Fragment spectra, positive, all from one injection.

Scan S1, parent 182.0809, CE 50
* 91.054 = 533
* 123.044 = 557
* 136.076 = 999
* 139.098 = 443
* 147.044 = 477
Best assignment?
Assigned ions: 147.044 C9H7O2+, 136.076 C8H10NO+, 123.044 C7H7O2+, 91.054 C7H7+. Likely formula C9H11NO3 ([M+H]+, ion C9H12NO3+). RT = 18.0 min.
Possible structures for C9H11NO3 [M+H]+ (probability): Tyrosine, NC(Cc1ccc(O)cc1)C(=O)O, p=0.43; 3-Hydroxyphenylalanine, NC(Cc1cccc(O)c1)C(=O)O, p=0.05; other, p=0.52

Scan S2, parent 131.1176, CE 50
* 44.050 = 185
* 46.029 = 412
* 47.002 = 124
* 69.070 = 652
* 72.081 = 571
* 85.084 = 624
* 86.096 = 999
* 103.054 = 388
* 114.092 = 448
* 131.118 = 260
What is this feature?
Peaks explained: 86.096 C5H12N+, 72.081 C4H10N+, 69.070 C5H9+. Likely formula C6H14N2O ([M+H]+, ion C6H15N2O+). RT = 18.0 min.
Possible structures for C6H14N2O [M+H]+ (probability): N-(5-aminopentyl)formamide, NCCCCCNC=O, p=0.45; other, p=0.55

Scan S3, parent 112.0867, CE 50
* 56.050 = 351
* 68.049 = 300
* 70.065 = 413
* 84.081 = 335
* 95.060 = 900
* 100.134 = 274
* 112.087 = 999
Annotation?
Unassigned. RT = 18.0 min

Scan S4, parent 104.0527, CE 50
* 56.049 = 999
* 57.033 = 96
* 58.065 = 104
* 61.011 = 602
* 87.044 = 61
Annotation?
The ion is C4H10NS+. Possibly formed in the source. RT = 18.0 min

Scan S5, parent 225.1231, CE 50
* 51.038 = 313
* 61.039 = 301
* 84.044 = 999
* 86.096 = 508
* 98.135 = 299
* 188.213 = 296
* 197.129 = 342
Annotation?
Assigned ions: 86.096 C5H12N+, 84.044 C4H6NO+. The ion is C11H17N2O3+. RT = 18.0 min

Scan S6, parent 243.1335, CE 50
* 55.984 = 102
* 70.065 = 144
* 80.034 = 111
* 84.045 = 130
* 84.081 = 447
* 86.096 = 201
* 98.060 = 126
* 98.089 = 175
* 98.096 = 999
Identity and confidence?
Fragment formulas: 98.096 C6H12N+, 86.096 C5H12N+, 84.081 C5H10N+, 70.065 C4H8N+. The ion is C11H19N2O4+. RT = 18.0 min

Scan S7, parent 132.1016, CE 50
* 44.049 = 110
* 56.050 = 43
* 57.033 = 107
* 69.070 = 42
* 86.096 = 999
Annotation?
Neutral losses: CH2O2 (formic acid (or H2O + CO)) to 86.096, C4H8O2 (C4H8O2) to 44.049. Marker ions: 86.096 leucine/isoleucine immonium. [M+H]+ of C6H13NO2. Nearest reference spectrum Leucine, CC(C)CC(N)C(=O)O; the fit is partial, so an isomer is as likely. The spectrum does not separate it from Norleucine (CCCCC(N)C(=O)O). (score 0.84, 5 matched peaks). RT = 18.0 min

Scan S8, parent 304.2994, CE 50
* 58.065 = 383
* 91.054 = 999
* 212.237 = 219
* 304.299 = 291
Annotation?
[M]+ of C21H38N: Benzododecinium, CCCCCCCCCCCC[N+](C)(C)Cc1ccccc1, or an isomer much like it. RT = 18.0 min.
Possible structures for C21H38N [M]+ (probability): Benzododecinium, CCCCCCCCCCCC[N+](C)(C)Cc1ccccc1, p=0.97; other, p=0.03

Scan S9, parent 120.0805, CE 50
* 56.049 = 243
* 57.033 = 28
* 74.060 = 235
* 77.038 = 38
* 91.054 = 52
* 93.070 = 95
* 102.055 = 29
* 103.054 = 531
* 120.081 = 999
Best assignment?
The ion is C8H10N+. Possibly formed in the source. RT = 18.0 min

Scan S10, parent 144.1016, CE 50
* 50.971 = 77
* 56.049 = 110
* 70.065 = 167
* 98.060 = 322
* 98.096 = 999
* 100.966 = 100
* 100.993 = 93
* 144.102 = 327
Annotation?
The ion is C7H14NO2+. RT = 18.0 min

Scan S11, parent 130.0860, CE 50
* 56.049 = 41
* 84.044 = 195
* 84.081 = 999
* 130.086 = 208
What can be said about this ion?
The ion is C6H12NO2+. RT = 18.0 min

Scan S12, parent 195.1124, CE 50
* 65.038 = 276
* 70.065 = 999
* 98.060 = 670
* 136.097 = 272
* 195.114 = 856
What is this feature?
The ion is C10H15N2O2+. RT = 18.0 min

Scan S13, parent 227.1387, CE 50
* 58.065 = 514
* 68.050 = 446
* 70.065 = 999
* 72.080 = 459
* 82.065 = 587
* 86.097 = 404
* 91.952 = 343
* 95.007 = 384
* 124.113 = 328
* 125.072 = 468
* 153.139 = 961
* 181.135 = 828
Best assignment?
Likely formula C11H18N2O3 ([M+H]+, ion C11H19N2O3+). RT = 18.0 min.
Possible structures for C11H18N2O3 [M+H]+ (probability): cyclo(L-Leu-L-4-Hyp), CC(C)CC1NC(=O)C2CC(O)CN2C1=O, p=0.12; CC(C)CC1NC(=O)C2C(O)CCN2C1=O, p=0.10; CCC(C)C1NC(=O)C2C(O)CCN2C1=O, p=0.07; CCC(C)C1NC(=O)C2CCC(O)N2C1=O, p=0.04; Staphyloamide A, CCC(C)C1NC(=O)C2(O)CCCN2C1=O, p=0.04; other, p=0.63

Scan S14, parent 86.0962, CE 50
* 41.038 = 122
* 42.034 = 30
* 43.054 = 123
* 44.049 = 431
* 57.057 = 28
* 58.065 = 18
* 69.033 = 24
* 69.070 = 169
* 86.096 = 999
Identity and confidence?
The ion is C5H12N+. Possibly formed in the source. RT = 18.0 min

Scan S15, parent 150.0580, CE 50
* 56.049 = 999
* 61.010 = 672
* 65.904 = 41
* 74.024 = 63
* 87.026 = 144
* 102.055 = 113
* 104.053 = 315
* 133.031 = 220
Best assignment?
C5H11NO2S, seen as [M+H]+. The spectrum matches Methionine, CSCCC(N)C(=O)O (MSI level 2). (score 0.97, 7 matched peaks). RT = 18.0 min

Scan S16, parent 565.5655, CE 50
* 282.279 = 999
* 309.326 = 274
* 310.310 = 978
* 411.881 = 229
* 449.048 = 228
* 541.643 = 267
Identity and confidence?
Likely formula C36H72N2O2 ([M+H]+, ion C36H73N2O2+). RT = 18.0 min.
Possible structures for C36H72N2O2 [M+H]+ (probability): N-[2-(hexadecanoylamino)ethyl]octadecanamide, CCCCCCCCCCCCCCCCCC(=O)NCCNC(=O)CCCCCCCCCCCCCCC, p=0.30; CCCCCCCCCCCCCCCC(=O)NCCN(CC)C(=O)CCCCCCCCCCCCCCC (in silico), p=0.05; other, p=0.65

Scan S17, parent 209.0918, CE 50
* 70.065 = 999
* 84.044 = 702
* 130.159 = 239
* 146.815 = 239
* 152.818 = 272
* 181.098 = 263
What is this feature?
Fragments: 181.098 C9H13N2O2+, 84.044 C4H6NO+, 70.065 C4H8N+. The ion is C10H13N2O3+. RT = 18.0 min.
Possible structures (probability): 1,7-diazatricyclo[7.3.0.03,7]dodecane-2,6,8-trione, O=C1C2CCC(=O)N2C(=O)C2CCCN12 as [M+H]+, p=0.21; Cyclo(Pro-Glu), O=C(O)CCC1NC(=O)C2CCCN2C1=O as [M+H-H2O]+, p=0.10; PyroGlu-Pro, O=C1CCC(C(=O)N2CCCC2C(=O)O)N1 as [M+H-H2O]+, p=0.06; other, p=0.63

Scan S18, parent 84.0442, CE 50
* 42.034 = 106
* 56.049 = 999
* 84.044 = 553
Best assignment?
The ion is C4H6NO+. Possibly formed in the source. RT = 18.0 min

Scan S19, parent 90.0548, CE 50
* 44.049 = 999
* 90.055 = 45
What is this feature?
The ion is C3H8NO2+. RT = 18.0 min.
Possible structures for C3H7NO2 [M+H]+ (probability): Alanine, CC(N)C(=O)O, p=0.34; Sarcosine, CNCC(=O)O, p=0.04; beta-Alanine, NCCC(=O)O, p=0.03; other, p=0.59

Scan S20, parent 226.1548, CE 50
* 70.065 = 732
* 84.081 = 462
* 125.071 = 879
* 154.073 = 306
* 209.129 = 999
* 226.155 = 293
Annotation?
Fragments: 209.129 C11H17N2O2+, 125.071 C6H9N2O+, 84.081 C5H10N+, 70.065 C4H8N+. Likely formula C11H19N3O2 ([M+H]+, ion C11H20N3O2+). RT = 18.0 min.
Possible structures for C11H19N3O2 [M+H]+ (probability): NCCCCC1NC(=O)C2CCCN2C1=O, p=0.30; other, p=0.70

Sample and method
Sample origin: Escherichia coli
Acquired on: Thermo Orbitrap Exploris 240
Material: culture supernatant
Strain: clinical isolate
Time: 2 h
Dose: 4x MIC
Project: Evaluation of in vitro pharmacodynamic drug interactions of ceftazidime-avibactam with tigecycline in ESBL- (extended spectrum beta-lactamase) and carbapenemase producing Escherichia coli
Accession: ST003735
